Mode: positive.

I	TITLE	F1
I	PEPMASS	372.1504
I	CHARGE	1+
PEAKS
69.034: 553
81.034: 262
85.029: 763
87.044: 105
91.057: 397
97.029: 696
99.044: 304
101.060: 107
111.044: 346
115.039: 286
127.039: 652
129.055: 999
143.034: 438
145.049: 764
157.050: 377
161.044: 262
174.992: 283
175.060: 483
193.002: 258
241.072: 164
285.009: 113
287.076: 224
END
Composition C13H26NO11+; not identified further. Confidence 1.00. Eluted at 22 s.
Fragment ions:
  287.076 = C12H15O8+ (CH11NO3 lost)
  241.072 = C11H13O6+ (C2H13NO5 lost)
  175.060 = C7H11O5+ (C6H15NO6 lost)
  161.044 = C6H9O5+
  157.050 = C7H9O4+
  145.049 = C6H9O4+
  143.034 = C6H7O4+
  129.055 = C6H9O3+
  127.039 = C6H7O3+
  115.039 = C5H7O3+
  111.044 = C6H7O2+
  101.060 = C5H9O2+
  99.044 = C5H7O2+
  97.029 = C5H5O2+
  87.044 = C4H7O2+
  85.029 = C4H5O2+
  81.034 = C5H5O+
  69.034 = C4H5O+

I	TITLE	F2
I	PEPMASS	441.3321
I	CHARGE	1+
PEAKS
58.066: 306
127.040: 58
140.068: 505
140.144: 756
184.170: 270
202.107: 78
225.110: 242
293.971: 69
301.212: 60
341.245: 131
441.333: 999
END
C24H45N2O5+; most likely C24H44N2O5 as [M+H]+. No structure assigned. Confidence 0.94. Eluted at 84 s.
Fragment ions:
  441.333 = precursor
  301.212 = C15H29N2O4+ (C9H16O lost)
  202.107 = C9H16NO4+
  184.170 = C11H22NO+
  140.144 = C9H18N+
  127.040 = C6H7O3+
  58.066 = C3H8N+

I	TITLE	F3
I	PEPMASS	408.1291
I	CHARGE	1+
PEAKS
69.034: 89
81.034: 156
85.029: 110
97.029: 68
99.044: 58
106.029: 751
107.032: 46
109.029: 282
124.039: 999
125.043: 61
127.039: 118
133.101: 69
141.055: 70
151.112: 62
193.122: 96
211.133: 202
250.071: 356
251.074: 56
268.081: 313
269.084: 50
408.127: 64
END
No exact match. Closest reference: Poliothrysoside, O=C(OCC1OC(Oc2ccc(O)cc2CO)C(O)C(O)C1O)c1ccccc1 ([M+H]+ 407.1337), shifted by +0.9952 (+N -CH). That gives C19H21NO9 ([M+H]+). The scaffold is a hypothesis. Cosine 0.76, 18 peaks. Eluted at 110 s.
Fragment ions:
  408.127 = precursor
  268.081 = C12H14NO6+ (C7H8O3 lost)
  250.071 = C12H12NO5+ (C7H10O4 lost)
  141.055 = C7H9O3+
  127.039 = C6H7O3+
  124.039 = C6H6NO2+
  109.029 = C6H5O2+
  106.029 = C6H4NO+
  97.029 = C5H5O2+
  85.029 = C4H5O2+
  81.034 = C5H5O+

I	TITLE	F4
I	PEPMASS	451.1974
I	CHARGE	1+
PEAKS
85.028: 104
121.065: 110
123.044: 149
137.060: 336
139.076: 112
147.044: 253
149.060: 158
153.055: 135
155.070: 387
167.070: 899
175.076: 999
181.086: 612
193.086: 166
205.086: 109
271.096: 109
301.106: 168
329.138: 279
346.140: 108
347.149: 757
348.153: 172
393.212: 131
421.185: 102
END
C23H31O9+; most likely C23H30O9 as [M+H]+. No structure assigned. Confidence 0.92. Eluted at 114 s.
Fragment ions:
  421.185 = C22H29O8+ (CH2O lost)
  347.149 = C19H23O6+ (C4H8O3 lost)
  346.140 = C19H22O6+•
  329.138 = C19H21O5+ (C4H10O4 lost)
  301.106 = C17H17O5+ (C6H14O4 lost)
  271.096 = C16H15O4+ (C7H16O5 lost)
  205.086 = C12H13O3+
  193.086 = C11H13O3+
  181.086 = C10H13O3+
  175.076 = C11H11O2+
  167.070 = C9H11O3+
  155.070 = C8H11O3+
  153.055 = C8H9O3+
  149.060 = C9H9O2+
  147.044 = C9H7O2+
  139.076 = C8H11O2+
  137.060 = C8H9O2+
  123.044 = C7H7O2+
  121.065 = C8H9O+
  85.028 = C4H5O2+

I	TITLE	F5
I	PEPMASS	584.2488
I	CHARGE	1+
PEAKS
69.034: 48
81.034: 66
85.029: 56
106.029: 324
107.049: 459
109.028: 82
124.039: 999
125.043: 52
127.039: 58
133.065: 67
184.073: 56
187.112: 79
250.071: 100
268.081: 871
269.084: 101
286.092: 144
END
Composition C31H38NO10+; not identified further. Confidence 0.98. Eluted at 148 s.
Fragment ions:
  286.092 = C12H16NO7+
  268.081 = C12H14NO6+
  250.071 = C12H12NO5+
  187.112 = C13H15O+
  133.065 = C9H9O+
  127.039 = C6H7O3+
  124.039 = C6H6NO2+
  109.028 = C6H5O2+
  107.049 = C7H7O+
  106.029 = C6H4NO+
  85.029 = C4H5O2+
  81.034 = C5H5O+
  69.034 = C4H5O+

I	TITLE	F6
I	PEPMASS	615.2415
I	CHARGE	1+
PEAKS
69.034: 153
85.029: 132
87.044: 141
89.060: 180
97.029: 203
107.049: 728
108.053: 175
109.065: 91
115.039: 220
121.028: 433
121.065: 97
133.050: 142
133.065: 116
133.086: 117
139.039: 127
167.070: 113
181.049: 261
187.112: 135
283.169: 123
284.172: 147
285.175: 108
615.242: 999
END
C30H40NaO12+; most likely C30H40O12 as [M+Na]+. No structure assigned. Confidence 0.91. Eluted at 156 s.
Fragment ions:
  615.242 = precursor
  283.169 = C19H23O2+
  187.112 = C13H15O+
  181.049 = C9H9O4+
  167.070 = C9H11O3+
  139.039 = C7H7O3+
  133.086 = C6H13O3+
  133.065 = C9H9O+
  133.050 = C5H9O4+
  121.065 = C8H9O+
  121.028 = C7H5O2+
  115.039 = C5H7O3+
  109.065 = C7H9O+
  107.049 = C7H7O+
  97.029 = C5H5O2+
  89.060 = C4H9O2+
  87.044 = C4H7O2+
  85.029 = C4H5O2+
  69.034 = C4H5O+

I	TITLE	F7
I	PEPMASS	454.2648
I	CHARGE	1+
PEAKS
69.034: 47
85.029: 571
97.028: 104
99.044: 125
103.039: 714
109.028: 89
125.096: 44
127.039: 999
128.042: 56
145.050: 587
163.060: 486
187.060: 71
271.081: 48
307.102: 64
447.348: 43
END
C20H40NO10+; most likely C20H36O10 as [M+NH4]+. No structure assigned. Class: Saccharolipids. Confidence 0.98. Eluted at 167 s.
Chance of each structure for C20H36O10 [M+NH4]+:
  CCCCCC(CC)OC1OC(COC(=O)CC(C)(O)CC(=O)O)C(O)C(O)C1O: 16%
  CCCCCCCCOC1OC(COC(=O)CC(C)(O)CC(=O)O)C(O)C(O)C1O (in silico): 3%
  something else: 81%
Fragment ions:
  187.060 = C8H11O5+
  163.060 = C6H11O5+
  145.050 = C6H9O4+
  127.039 = C6H7O3+
  125.096 = C8H13O+
  109.028 = C6H5O2+
  103.039 = C4H7O3+
  99.044 = C5H7O2+
  97.028 = C5H5O2+
  85.029 = C4H5O2+
  69.034 = C4H5O+

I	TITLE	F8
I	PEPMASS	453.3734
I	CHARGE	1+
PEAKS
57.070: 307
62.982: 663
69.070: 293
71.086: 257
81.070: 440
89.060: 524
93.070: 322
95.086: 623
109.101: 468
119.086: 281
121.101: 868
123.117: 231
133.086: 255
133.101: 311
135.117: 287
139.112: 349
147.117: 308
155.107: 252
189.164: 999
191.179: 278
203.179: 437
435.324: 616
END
Composition C31H49O2+; not identified further. Class: Prenol lipids. Confidence 1.00. Eluted at 325 s.
Chance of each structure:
  CC(=O)OC1CCC2(C)C(CCC3(C)C2CC=C2C4=C(CCC(C)(C)C4)CCC23C)C1(C)C as [M+H]+ (in silico): 6%
  COC(=O)C12CCC(C)(C)CC1C1=CCC3C4(C)CCC(O)C(C)(C)C4CCC3(C)C1(C)CC2 as [M+H-H2O]+: 5%
  Methyl ursolate, COC(=O)C12CCC(C)C(C)C1C1=CCC3C4(C)CCC(O)C(C)(C)C4CCC3(C)C1(C)CC2 as [M+H-H2O]+: 4%
  something else: 85%
Fragment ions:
  203.179 = C15H23+
  191.179 = C14H23+
  189.164 = C14H21+
  155.107 = C9H15O2+
  147.117 = C11H15+
  139.112 = C9H15O+
  135.117 = C10H15+
  133.101 = C10H13+
  123.117 = C9H15+
  119.086 = C9H11+
  109.101 = C8H13+
  95.086 = C7H11+
  93.070 = C7H9+
  81.070 = C6H9+
  71.086 = C5H11+
  69.070 = C5H9+
  57.070 = C4H9+

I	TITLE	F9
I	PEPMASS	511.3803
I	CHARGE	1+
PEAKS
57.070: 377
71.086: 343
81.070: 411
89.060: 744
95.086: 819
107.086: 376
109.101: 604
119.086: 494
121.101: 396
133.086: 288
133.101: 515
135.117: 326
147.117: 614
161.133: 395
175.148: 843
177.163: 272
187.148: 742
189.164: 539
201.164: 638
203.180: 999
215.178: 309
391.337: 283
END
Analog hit: Katonic acid methyl ester | COC(=O)C1(C)CCC2(C)CCC3(C)C(=CCC4C5(C)CCC(O)C(C)(C)C5CCC43C)C2C1 | [M+H-H2O]+ | delta +58.0055 | +C2H2O2. That gives C33H51O4+. The scaffold is a hypothesis. Eluted at 329 s.
Fragment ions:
  215.178 = C16H23+
  203.180 = C15H23+
  201.164 = C15H21+
  189.164 = C14H21+
  187.148 = C14H19+
  177.163 = C13H21+
  175.148 = C13H19+
  161.133 = C12H17+
  147.117 = C11H15+
  135.117 = C10H15+
  133.101 = C10H13+
  119.086 = C9H11+
  109.101 = C8H13+
  107.086 = C8H11+
  95.086 = C7H11+
  81.070 = C6H9+
  57.070 = C4H9+

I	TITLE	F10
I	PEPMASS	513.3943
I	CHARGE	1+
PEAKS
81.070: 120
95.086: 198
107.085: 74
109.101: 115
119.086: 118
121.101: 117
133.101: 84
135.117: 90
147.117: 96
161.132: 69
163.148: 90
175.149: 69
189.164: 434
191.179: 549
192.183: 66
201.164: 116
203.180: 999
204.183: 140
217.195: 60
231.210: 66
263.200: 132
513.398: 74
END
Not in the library, but it fragments like Ursolic acid 3-acetate (CC(=O)OC1CCC2(C)C(CCC3(C)C2CC=C2C4C(C)C(C)CCC4(C(=O)O)CCC23C)C1(C)C) offset by +14.0157 = +CH2. So [M+H]+ of C33H52O4. Most simply one more CH2 (methylated form or homolog), position undetermined. Treat the relationship as a lead only. Eluted at 332 s.
Fragment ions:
  513.398 = precursor
  263.200 = C17H27O2+
  231.210 = C17H27+
  217.195 = C16H25+
  203.180 = C15H23+
  201.164 = C15H21+
  191.179 = C14H23+
  189.164 = C14H21+
  175.149 = C13H19+
  163.148 = C12H19+
  161.132 = C12H17+
  147.117 = C11H15+
  135.117 = C10H15+
  133.101 = C10H13+
  119.086 = C9H11+
  109.101 = C8H13+
  107.085 = C8H11+
  95.086 = C7H11+
  81.070 = C6H9+

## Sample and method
Source: Homo sapiens
Acquired on: Q Exactive
Study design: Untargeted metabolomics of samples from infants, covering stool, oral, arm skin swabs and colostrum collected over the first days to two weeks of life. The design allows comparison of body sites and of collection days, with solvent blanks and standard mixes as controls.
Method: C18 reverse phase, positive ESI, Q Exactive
Extract: ethanol-water (9:1)
Time: day 7
Material: arm skin swab
Repository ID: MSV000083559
